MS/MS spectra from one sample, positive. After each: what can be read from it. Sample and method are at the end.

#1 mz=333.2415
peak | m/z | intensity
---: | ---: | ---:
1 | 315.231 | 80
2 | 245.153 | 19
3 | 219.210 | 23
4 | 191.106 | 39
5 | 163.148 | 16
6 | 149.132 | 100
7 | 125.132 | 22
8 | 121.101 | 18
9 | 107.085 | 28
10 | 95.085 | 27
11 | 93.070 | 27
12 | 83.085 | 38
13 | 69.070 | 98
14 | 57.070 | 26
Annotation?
Ion formula C21H33O3+; adduct and structure open. Observed at 7.9 min.
Annotated peaks: 315.231 C21H31O2+; 245.153 C16H21O2+; 219.210 C16H27+; 191.106 C12H15O2+; 163.148 C12H19+; 149.132 C11H17+; 125.132 C9H17+; 121.101 C9H13+; 107.085 C8H11+; 95.085 C7H11+; 93.070 C7H9+; 83.085 C6H11+; 69.070 C5H9+; 57.070 C4H9+

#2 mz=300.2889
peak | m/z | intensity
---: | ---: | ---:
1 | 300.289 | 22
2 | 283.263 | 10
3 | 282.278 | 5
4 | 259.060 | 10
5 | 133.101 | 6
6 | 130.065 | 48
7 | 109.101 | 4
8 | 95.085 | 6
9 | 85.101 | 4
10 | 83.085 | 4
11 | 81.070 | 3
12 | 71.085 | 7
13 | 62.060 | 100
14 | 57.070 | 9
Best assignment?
Level 3: NAE 16:0 | C18H37NO2 | [M+H]+. The spectrum gives chain length, not branching or attachment site. Observed at 7.6 min.
Annotated peaks: 300.289 precursor; 283.263 C18H35O2+; 282.278 C18H36NO+; 133.101 C10H13+; 95.085 C7H11+; 85.101 C6H13+; 71.085 C5H11+; 62.060 C2H8NO+; 57.070 C4H9+

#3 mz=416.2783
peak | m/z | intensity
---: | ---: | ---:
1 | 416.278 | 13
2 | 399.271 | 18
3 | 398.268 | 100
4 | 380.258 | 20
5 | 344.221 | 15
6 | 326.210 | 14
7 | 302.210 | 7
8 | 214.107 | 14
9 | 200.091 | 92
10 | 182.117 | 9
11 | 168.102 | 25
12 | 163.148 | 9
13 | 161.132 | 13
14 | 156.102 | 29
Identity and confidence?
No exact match. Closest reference: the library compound, CCC(C)c1c(O)c(C(=O)C2C3C(C)CC(C)CC3C=CC2C2(C)OC2C)c(O)n1C ([M+H]+ 430.2952), shifted by -14.0157 (-CH2). Ion C25H38NO4+, neutral C25H37NO4. Most simply one CH2 fewer (demethylated form or lower homolog), position undetermined. The link is tentative. Observed at 8.1 min.
Annotated peaks: 416.278 precursor; 398.268 C25H36NO3+; 380.258 C25H34NO2+; 344.221 C21H30NO3+; 326.210 C21H28NO2+; 302.210 C19H28NO2+; 214.107 C10H16NO4+; 200.091 C9H14NO4+; 182.117 C10H16NO2+; 168.102 C9H14NO2+; 163.148 C12H19+; 161.132 C12H17+; 156.102 C8H14NO2+

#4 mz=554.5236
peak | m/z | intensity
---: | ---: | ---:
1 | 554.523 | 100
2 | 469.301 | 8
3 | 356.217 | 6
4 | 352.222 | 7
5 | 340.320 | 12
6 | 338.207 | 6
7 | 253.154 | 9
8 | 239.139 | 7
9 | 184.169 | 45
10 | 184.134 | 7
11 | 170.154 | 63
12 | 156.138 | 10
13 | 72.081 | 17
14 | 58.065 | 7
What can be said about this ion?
Best formula C33H67N3O3 as [M+H]+; not identified further. Observed at 8.1 min.
Annotated peaks: 554.523 precursor; 340.320 C21H42NO2+; 184.169 C11H22NO+; 184.134 C10H18NO2+; 170.154 C10H20NO+; 156.138 C9H18NO+; 72.081 C4H10N+; 58.065 C3H8N+

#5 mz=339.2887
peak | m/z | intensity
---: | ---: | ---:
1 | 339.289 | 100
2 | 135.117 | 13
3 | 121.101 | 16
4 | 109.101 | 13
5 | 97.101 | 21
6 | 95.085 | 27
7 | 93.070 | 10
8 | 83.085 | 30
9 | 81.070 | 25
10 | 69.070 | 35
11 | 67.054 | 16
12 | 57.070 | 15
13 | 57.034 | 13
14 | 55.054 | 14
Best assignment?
Ion formula C21H39O3+; adduct and structure open. Possibly formed in the source. Observed at 8.0 min.
Annotated peaks: 339.289 precursor; 135.117 C10H15+; 121.101 C9H13+; 109.101 C8H13+; 97.101 C7H13+; 95.085 C7H11+; 93.070 C7H9+; 83.085 C6H11+; 81.070 C6H9+; 69.070 C5H9+; 67.054 C5H7+; 57.070 C4H9+; 57.034 C3H5O+; 55.054 C4H7+

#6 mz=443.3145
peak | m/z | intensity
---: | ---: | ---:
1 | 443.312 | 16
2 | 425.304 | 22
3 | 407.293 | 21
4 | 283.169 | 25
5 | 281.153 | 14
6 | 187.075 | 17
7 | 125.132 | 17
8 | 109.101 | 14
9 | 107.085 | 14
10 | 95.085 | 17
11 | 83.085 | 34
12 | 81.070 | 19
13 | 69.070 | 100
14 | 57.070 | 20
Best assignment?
Level 3: related to the [M+H]+ ion of Ergosterol peroxide, CC(C)C(C)C=CC(C)C1CCC2C1(C)CCC1C23C=CC2(CC(O)CCC12C)OO3, with +O -H2 (+13.9793 Da). Formula C28H42O4, [M+H]+. Treat the relationship as a lead only. Observed at 8.1 min.
Annotated peaks: 443.312 precursor; 425.304 C28H41O3+; 407.293 C28H39O2+; 283.169 C19H23O2+; 187.075 C12H11O2+; 109.101 C8H13+; 107.085 C8H11+; 95.085 C7H11+; 83.085 C6H11+; 81.070 C6H9+; 69.070 C5H9+; 57.070 C4H9+

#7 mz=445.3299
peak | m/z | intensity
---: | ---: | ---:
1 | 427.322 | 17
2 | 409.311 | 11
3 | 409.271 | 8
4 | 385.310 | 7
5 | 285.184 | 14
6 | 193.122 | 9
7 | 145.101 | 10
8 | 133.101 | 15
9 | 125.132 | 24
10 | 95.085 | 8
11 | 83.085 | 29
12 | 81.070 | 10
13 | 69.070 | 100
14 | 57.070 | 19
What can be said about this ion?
Ion C28H45O4+, likely [M+H]+ of C28H44O4; structure open. Observed at 7.9 min.
Annotated peaks: 385.310 C26H41O2+; 285.184 C19H25O2+; 193.122 C12H17O2+; 145.101 C11H13+; 133.101 C10H13+; 125.132 C9H17+; 95.085 C7H11+; 83.085 C6H11+; 81.070 C6H9+; 69.070 C5H9+; 57.070 C4H9+

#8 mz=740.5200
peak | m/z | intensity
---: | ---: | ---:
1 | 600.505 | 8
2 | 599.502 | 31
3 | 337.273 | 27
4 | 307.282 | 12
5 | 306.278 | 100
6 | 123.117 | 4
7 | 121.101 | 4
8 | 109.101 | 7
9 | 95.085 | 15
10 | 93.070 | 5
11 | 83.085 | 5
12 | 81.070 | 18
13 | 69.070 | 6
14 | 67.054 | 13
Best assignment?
Level 3: PE 36:4 | C41H74NO8P | [M+H]+. Sum composition; the individual chains are not resolved. Observed at 8.0 min.
Annotated peaks: 599.502 C39H67O4+; 337.273 C21H37O3+; 306.278 C20H36NO+; 123.117 C9H15+; 109.101 C8H13+; 95.085 C7H11+; 93.070 C7H9+; 83.085 C6H11+; 81.070 C6H9+; 69.070 C5H9+; 67.054 C5H7+

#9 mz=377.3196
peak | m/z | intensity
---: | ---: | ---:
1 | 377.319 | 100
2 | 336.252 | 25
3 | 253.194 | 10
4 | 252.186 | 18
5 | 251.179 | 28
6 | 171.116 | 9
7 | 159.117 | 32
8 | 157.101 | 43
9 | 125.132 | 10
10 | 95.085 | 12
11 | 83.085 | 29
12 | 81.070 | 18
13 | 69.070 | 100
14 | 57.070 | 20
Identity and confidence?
Ion formula C28H41+; adduct and structure open. Observed at 7.9 min.
Annotated peaks: 377.319 precursor; 253.194 C19H25+; 251.179 C19H23+; 171.116 C13H15+; 159.117 C12H15+; 157.101 C12H13+; 125.132 C9H17+; 95.085 C7H11+; 83.085 C6H11+; 81.070 C6H9+; 69.070 C5H9+; 57.070 C4H9+
Ranked candidates for C28H44O2 [M+H-2H2O]+: CC1=C(C=CC2=CCCC3(C)C2CCC3C(C)C=CC(C)C(C)C)CC(O)CC1O 6%; CC(C)C(C)C=CC(C)C1CCC2C3=C(CCC21C)C1(C)CCC(O)CC1(O)C=C3 (in silico) 5%; not listed 89%

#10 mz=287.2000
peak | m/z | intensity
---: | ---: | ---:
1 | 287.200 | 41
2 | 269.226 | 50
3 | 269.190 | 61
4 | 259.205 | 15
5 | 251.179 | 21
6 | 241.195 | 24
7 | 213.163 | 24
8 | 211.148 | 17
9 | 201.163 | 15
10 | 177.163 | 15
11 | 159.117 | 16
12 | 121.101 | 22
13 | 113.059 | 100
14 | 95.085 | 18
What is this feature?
Ion formula C19H27O2+; adduct and structure open. Observed at 8.0 min.
Annotated peaks: 287.200 precursor; 269.190 C19H25O+; 259.205 C18H27O+; 251.179 C19H23+; 241.195 C18H25+; 213.163 C16H21+; 211.148 C16H19+; 201.163 C15H21+; 177.163 C13H21+; 159.117 C12H15+; 121.101 C9H13+; 113.059 C6H9O2+; 95.085 C7H11+

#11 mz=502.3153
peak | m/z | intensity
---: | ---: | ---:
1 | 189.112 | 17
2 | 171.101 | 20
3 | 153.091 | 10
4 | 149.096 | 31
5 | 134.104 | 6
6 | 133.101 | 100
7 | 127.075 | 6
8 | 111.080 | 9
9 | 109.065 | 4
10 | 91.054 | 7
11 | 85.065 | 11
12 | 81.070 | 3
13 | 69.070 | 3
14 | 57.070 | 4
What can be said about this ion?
[M+NH4]+ of C29H40O6; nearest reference CCCc1ccc(C2OC(C(O)CO)C3OC(c4ccc(CCC)cc4)OC(CCC)C3O2)cc1, or a close isomer. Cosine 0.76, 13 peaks. Observed at 7.6 min.
Annotated peaks: 189.112 C9H17O4+; 171.101 C9H15O3+; 153.091 C9H13O2+; 149.096 C10H13O+; 133.101 C10H13+; 109.065 C7H9O+; 91.054 C7H7+; 85.065 C5H9O+

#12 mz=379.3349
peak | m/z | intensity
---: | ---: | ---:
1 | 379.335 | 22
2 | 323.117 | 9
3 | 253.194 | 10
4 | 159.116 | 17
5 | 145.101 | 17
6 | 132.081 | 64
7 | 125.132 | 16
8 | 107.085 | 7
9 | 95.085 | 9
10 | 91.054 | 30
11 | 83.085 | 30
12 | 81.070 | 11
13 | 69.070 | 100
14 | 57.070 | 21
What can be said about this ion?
Ion formula C28H43+; adduct and structure open. Observed at 8.1 min.
Annotated peaks: 379.335 precursor; 253.194 C19H25+; 159.116 C12H15+; 145.101 C11H13+; 125.132 C9H17+; 107.085 C8H11+; 95.085 C7H11+; 91.054 C7H7+; 83.085 C6H11+; 81.070 C6H9+; 69.070 C5H9+; 57.070 C4H9+
Ranked candidates: Ergosterol, CC(C)C(C)C=CC(C)C1CCC2C3=CC=C4CC(O)CCC4(C)C3CCC21C as [M+H-H2O]+ 26%; CC(C)C(C)C=CC(C)C1CCC2C3C(O)C=C4CC(O)CCC4(C)C3CCC12C as [M+H-2H2O]+ 8%; CC1=C(C=CC2=CCCC3(C)C2CCC3C(C)C=CC(C)C(C)C)CC(O)CC1 as [M+H-H2O]+ 4%; ergosta-7,22-diene-3beta,6beta-diol, CC(C)C(C)C=CC(C)C1CCC2C3=CC(O)C4CC(O)CCC4(C)C3CCC21C as [M+H-2H2O]+ 3%; not listed 59%

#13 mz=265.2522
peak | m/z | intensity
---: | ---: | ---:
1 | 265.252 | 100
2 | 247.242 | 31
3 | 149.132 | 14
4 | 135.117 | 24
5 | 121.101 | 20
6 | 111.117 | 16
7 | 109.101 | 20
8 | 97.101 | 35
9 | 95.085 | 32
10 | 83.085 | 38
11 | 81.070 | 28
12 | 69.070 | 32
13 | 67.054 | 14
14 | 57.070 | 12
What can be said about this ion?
Ion formula C18H33O+; adduct and structure open. Possibly formed in the source. Observed at 8.0 min.
Annotated peaks: 265.252 precursor; 247.242 C18H31+; 149.132 C11H17+; 135.117 C10H15+; 121.101 C9H13+; 111.117 C8H15+; 109.101 C8H13+; 97.101 C7H13+; 95.085 C7H11+; 83.085 C6H11+; 81.070 C6H9+; 69.070 C5H9+; 67.054 C5H7+; 57.070 C4H9+

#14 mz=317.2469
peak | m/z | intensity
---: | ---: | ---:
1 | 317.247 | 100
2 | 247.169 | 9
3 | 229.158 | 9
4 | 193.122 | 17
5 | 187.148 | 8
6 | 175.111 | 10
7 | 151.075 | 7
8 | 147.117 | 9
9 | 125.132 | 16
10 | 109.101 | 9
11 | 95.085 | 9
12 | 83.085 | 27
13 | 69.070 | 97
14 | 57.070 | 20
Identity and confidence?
Ion formula C21H33O2+; adduct and structure open. Observed at 7.9 min.
Annotated peaks: 317.247 precursor; 247.169 C16H23O2+; 229.158 C16H21O+; 193.122 C12H17O2+; 187.148 C14H19+; 175.111 C12H15O+; 151.075 C9H11O2+; 147.117 C11H15+; 125.132 C9H17+; 109.101 C8H13+; 95.085 C7H11+; 83.085 C6H11+; 69.070 C5H9+; 57.070 C4H9+

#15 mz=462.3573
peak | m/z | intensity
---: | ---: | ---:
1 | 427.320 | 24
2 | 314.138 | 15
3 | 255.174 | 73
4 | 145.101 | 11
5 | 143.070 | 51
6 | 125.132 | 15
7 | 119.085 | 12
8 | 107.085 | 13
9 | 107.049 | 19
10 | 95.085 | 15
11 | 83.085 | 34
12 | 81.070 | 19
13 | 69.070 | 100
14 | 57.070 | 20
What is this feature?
Ion C28H48NO4+, likely [M+NH4]+ of C28H44O4; structure open. Observed at 7.8 min.
Annotated peaks: 427.320 C28H43O3+; 145.101 C11H13+; 143.070 C7H11O3+; 125.132 C9H17+; 119.085 C9H11+; 107.085 C8H11+; 107.049 C7H7O+; 95.085 C7H11+; 83.085 C6H11+; 81.070 C6H9+; 69.070 C5H9+; 57.070 C4H9+
Ranked candidates for C28H44O4 [M+NH4]+: 3beta,5alpha,9alpha-trihydroxyergosta-7,22-dien-6-one, CC(C)C(C)C=CC(C)C1CCC2C3=CC(=O)C4(O)CC(O)CCC4(C)C3(O)CCC21C 26%; CC(C)C(C)C=CC(C)C1CCC2C3=CC(O)C45CC(O)CCC4(C)C3(CCC21C)OO5 6%; not listed 68%

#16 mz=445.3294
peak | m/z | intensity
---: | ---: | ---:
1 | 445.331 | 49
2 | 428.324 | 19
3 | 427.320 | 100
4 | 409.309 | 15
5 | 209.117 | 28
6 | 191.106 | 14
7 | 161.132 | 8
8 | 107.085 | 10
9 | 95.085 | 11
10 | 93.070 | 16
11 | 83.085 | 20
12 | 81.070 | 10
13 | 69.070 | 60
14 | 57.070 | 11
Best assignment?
Ion formula C28H45O4+; adduct and structure open. Observed at 8.3 min.
Annotated peaks: 445.331 precursor; 427.320 C28H43O3+; 409.309 C28H41O2+; 209.117 C12H17O3+; 191.106 C12H15O2+; 161.132 C12H17+; 107.085 C8H11+; 95.085 C7H11+; 93.070 C7H9+; 83.085 C6H11+; 81.070 C6H9+; 69.070 C5H9+; 57.070 C4H9+

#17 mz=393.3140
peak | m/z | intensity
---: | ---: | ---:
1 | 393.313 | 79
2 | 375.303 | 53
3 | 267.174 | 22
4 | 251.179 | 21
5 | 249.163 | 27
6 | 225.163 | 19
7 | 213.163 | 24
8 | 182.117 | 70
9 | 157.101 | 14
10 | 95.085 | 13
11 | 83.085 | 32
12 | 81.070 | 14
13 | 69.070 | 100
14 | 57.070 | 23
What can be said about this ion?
Ion formula C28H41O+; adduct and structure open. Likely class: Steroids and steroid derivatives. Observed at 8.1 min.
Annotated peaks: 393.313 precursor; 375.303 C28H39+; 267.174 C19H23O+; 251.179 C19H23+; 249.163 C19H21+; 225.163 C17H21+; 213.163 C16H21+; 157.101 C12H13+; 95.085 C7H11+; 83.085 C6H11+; 81.070 C6H9+; 69.070 C5H9+; 57.070 C4H9+

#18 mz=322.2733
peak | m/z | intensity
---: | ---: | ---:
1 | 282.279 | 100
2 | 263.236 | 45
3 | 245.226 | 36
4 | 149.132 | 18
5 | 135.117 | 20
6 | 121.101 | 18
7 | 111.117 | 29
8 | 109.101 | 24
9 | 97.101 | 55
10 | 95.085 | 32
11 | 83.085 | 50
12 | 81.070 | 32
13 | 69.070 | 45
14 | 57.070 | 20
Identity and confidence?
Ion formula C20H36NO2+; adduct and structure open. Observed at 8.1 min.
Annotated peaks: 263.236 C18H31O+; 245.226 C18H29+; 149.132 C11H17+; 135.117 C10H15+; 121.101 C9H13+; 111.117 C8H15+; 109.101 C8H13+; 97.101 C7H13+; 95.085 C7H11+; 83.085 C6H11+; 81.070 C6H9+; 69.070 C5H9+; 57.070 C4H9+

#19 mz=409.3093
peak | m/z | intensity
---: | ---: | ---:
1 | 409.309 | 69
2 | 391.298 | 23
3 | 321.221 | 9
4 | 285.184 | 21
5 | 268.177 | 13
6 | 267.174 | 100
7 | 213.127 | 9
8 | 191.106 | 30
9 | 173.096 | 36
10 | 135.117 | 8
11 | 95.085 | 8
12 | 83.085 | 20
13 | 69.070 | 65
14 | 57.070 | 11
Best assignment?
Ion formula C28H41O2+; adduct and structure open. Observed at 7.7 min.
Annotated peaks: 409.309 precursor; 391.298 C28H39O+; 321.221 C23H29O+; 285.184 C19H25O2+; 267.174 C19H23O+; 213.127 C15H17O+; 191.106 C12H15O2+; 173.096 C12H13O+; 135.117 C10H15+; 95.085 C7H11+; 83.085 C6H11+; 69.070 C5H9+; 57.070 C4H9+

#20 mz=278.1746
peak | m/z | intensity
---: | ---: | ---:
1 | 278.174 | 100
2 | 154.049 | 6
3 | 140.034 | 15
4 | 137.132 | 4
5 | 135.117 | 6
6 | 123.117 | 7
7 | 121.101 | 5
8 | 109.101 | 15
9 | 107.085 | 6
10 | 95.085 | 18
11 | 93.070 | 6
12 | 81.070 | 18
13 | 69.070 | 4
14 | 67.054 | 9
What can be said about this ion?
Ion C16H24NO3+, likely [M+H]+ of C16H23NO3; structure open. Observed at 8.1 min.
Annotated peaks: 278.174 precursor; 154.049 C7H8NO3+; 140.034 C6H6NO3+; 137.132 C10H17+; 135.117 C10H15+; 123.117 C9H15+; 121.101 C9H13+; 109.101 C8H13+; 107.085 C8H11+; 95.085 C7H11+; 93.070 C7H9+; 81.070 C6H9+; 69.070 C5H9+; 67.054 C5H7+
Ranked candidates for C16H23NO3 [M+H]+: Cordypyridone B, C=CC1(C)CC(C)CC(C)C1c1c(O)ccn(O)c1=O 18%; CC1CC(C)C2c3c(ccn(O)c3=O)OC(C)C2(C)C1 8%; Asperpyridone A, COn1ccc2c(c1=O)C1C(C)CC(C)CC1C(C)O2 4%; Hypocrellutin A, CC1CC(C)C2c3c(ccn(O)c3=O)OC(C)(C1)C2C 4%; Methyl pyridoxatin, C=CC1CC(C)CC(C)C1c1c(O)ccn(OC)c1=O 3%; not listed 63%

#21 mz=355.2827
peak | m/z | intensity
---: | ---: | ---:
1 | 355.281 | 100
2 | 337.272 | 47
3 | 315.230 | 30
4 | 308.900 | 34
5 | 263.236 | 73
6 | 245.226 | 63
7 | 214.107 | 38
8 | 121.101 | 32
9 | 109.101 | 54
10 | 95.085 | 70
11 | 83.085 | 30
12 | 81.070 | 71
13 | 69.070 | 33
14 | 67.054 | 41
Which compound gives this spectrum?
C21H38O4, [M+H]+: MG 18:2 or an isomer (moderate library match). Observed at 7.7 min.
Annotated peaks: 355.281 precursor; 337.272 C21H37O3+; 263.236 C18H31O+; 245.226 C18H29+; 121.101 C9H13+; 109.101 C8H13+; 95.085 C7H11+; 83.085 C6H11+; 81.070 C6H9+

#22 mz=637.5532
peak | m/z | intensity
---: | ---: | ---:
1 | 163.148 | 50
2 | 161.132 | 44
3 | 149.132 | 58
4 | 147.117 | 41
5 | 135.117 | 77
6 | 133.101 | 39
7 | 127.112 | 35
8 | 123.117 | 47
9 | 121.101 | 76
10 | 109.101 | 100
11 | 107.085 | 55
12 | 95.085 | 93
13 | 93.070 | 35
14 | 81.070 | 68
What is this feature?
Formula only (level 4): C43H72O3, [M+H]+. Observed at 7.9 min.
Annotated peaks: 163.148 C12H19+; 161.132 C12H17+; 149.132 C11H17+; 147.117 C11H15+; 135.117 C10H15+; 133.101 C10H13+; 127.112 C8H15O+; 123.117 C9H15+; 121.101 C9H13+; 109.101 C8H13+; 107.085 C8H11+; 95.085 C7H11+; 93.070 C7H9+; 81.070 C6H9+

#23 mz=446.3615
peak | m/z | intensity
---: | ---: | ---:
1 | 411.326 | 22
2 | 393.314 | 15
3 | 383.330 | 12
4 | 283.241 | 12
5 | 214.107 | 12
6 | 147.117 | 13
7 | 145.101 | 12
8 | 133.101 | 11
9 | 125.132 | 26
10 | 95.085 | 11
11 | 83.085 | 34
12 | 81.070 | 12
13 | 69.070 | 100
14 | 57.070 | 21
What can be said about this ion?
Ion C28H48NO3+, likely [M+NH4]+ of C28H44O3; structure open. Observed at 8.1 min.
Annotated peaks: 411.326 C28H43O2+; 393.314 C28H41O+; 383.330 C27H43O+; 283.241 C21H31+; 147.117 C11H15+; 145.101 C11H13+; 133.101 C10H13+; 125.132 C9H17+; 95.085 C7H11+; 83.085 C6H11+; 81.070 C6H9+; 69.070 C5H9+; 57.070 C4H9+
Ranked candidates for C28H44O3 [M+NH4]+: Ergosterol peroxide, CC(C)C(C)C=CC(C)C1CCC2C1(C)CCC1C23C=CC2(CC(O)CCC12C)OO3 30%; not listed 70%

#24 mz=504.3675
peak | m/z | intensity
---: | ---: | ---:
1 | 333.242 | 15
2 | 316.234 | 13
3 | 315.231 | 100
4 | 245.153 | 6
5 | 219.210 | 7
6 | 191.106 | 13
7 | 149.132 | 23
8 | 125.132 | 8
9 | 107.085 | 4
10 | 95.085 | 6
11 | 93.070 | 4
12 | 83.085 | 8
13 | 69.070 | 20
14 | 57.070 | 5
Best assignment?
Ion formula C30H50NO5+; adduct and structure open. Observed at 8.0 min.
Annotated peaks: 333.242 C21H33O3+; 315.231 C21H31O2+; 245.153 C16H21O2+; 219.210 C16H27+; 191.106 C12H15O2+; 149.132 C11H17+; 125.132 C9H17+; 107.085 C8H11+; 95.085 C7H11+; 83.085 C6H11+; 69.070 C5H9+; 57.070 C4H9+

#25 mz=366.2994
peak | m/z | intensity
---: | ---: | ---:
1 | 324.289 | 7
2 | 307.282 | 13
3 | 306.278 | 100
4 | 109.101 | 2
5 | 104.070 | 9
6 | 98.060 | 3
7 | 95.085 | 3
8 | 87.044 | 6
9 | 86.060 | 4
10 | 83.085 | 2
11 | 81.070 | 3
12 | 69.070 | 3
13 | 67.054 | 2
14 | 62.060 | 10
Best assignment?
Ion C22H40NO3+, likely [M+H]+ of C22H39NO3; structure open. Observed at 7.8 min.
Annotated peaks: 324.289 C20H38NO2+; 306.278 C20H36NO+; 104.070 C4H10NO2+; 87.044 C4H7O2+; 62.060 C2H8NO+
Ranked candidates for C22H39NO3 [M+H]+: CCCCCC=CCC=CCCCCCCCC(=O)NCCOC(C)=O (in silico) 22%; not listed 78%

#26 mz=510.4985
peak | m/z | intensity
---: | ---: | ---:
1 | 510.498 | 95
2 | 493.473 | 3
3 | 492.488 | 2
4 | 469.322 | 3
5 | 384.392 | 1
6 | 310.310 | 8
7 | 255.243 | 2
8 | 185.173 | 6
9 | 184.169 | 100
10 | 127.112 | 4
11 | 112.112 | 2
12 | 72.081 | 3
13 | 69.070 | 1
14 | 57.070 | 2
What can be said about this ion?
Ion C31H64N3O2+, likely [M+H]+ of C31H63N3O2; structure open. Observed at 7.8 min.
Annotated peaks: 510.498 precursor; 310.310 C20H40NO+; 184.169 C11H22NO+; 127.112 C8H15O+
Ranked candidates for C31H63N3O2 [M+H]+: CCCCCCCCCCCCCCCC(=O)NCCCCNCCCNC(=O)CCCCCCC (in silico) 20%; not listed 80%

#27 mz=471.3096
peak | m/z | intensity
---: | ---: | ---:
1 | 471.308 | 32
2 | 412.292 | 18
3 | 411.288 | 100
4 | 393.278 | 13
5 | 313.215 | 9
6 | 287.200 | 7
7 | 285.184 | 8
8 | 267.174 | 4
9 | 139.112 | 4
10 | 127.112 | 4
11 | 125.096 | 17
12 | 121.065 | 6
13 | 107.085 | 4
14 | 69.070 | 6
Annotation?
Ion formula C29H43O5+; adduct and structure open. Observed at 7.7 min.
Annotated peaks: 471.308 precursor; 411.288 C27H39O3+; 393.278 C27H37O2+; 313.215 C21H29O2+; 287.200 C19H27O2+; 285.184 C19H25O2+; 127.112 C8H15O+; 125.096 C8H13O+; 121.065 C8H9O+; 69.070 C5H9+

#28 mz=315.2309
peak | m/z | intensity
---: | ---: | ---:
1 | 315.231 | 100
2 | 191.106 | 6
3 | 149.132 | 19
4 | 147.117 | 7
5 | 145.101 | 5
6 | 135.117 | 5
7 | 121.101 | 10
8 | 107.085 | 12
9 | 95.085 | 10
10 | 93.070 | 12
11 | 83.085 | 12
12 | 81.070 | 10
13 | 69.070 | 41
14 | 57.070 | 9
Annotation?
Ion formula C21H31O2+; adduct and structure open. Possibly formed in the source. Observed at 8.1 min.
Annotated peaks: 315.231 precursor; 191.106 C12H15O2+; 149.132 C11H17+; 147.117 C11H15+; 145.101 C11H13+; 135.117 C10H15+; 121.101 C9H13+; 107.085 C8H11+; 95.085 C7H11+; 93.070 C7H9+; 83.085 C6H11+; 81.070 C6H9+; 69.070 C5H9+; 57.070 C4H9+

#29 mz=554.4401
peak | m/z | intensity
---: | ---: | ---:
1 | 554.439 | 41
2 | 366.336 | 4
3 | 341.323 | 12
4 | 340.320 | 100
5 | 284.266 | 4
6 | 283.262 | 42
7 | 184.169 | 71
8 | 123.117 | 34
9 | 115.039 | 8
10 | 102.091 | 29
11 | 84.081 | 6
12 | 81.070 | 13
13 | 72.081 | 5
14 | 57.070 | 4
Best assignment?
Ion formula C32H60NO6+; adduct and structure open. Observed at 8.0 min.
Annotated peaks: 554.439 precursor; 340.320 C21H42NO2+; 283.262 C18H35O2+; 184.169 C11H22NO+; 123.117 C9H15+; 115.039 C5H7O3+; 102.091 C5H12NO+; 84.081 C5H10N+; 81.070 C6H9+; 72.081 C4H10N+

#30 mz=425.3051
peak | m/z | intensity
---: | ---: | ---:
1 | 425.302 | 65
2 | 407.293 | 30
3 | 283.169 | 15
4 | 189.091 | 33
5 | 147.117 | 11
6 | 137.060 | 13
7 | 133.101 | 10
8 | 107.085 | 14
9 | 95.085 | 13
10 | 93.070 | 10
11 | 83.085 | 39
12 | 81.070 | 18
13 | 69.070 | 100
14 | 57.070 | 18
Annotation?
Ion formula C28H41O3+; adduct and structure open. Observed at 8.3 min.
Annotated peaks: 425.302 precursor; 407.293 C28H39O2+; 283.169 C19H23O2+; 189.091 C12H13O2+; 147.117 C11H15+; 137.060 C8H9O2+; 133.101 C10H13+; 107.085 C8H11+; 95.085 C7H11+; 93.070 C7H9+; 83.085 C6H11+; 81.070 C6H9+; 69.070 C5H9+; 57.070 C4H9+

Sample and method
Study organism: Alternaria
Instrument: Q Exactive
Preparation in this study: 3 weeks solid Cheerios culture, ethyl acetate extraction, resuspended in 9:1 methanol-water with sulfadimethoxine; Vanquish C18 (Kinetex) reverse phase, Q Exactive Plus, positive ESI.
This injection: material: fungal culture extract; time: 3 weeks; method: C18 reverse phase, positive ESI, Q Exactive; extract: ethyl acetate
Project: Chemical and Genetic Fungal Diversity
Repository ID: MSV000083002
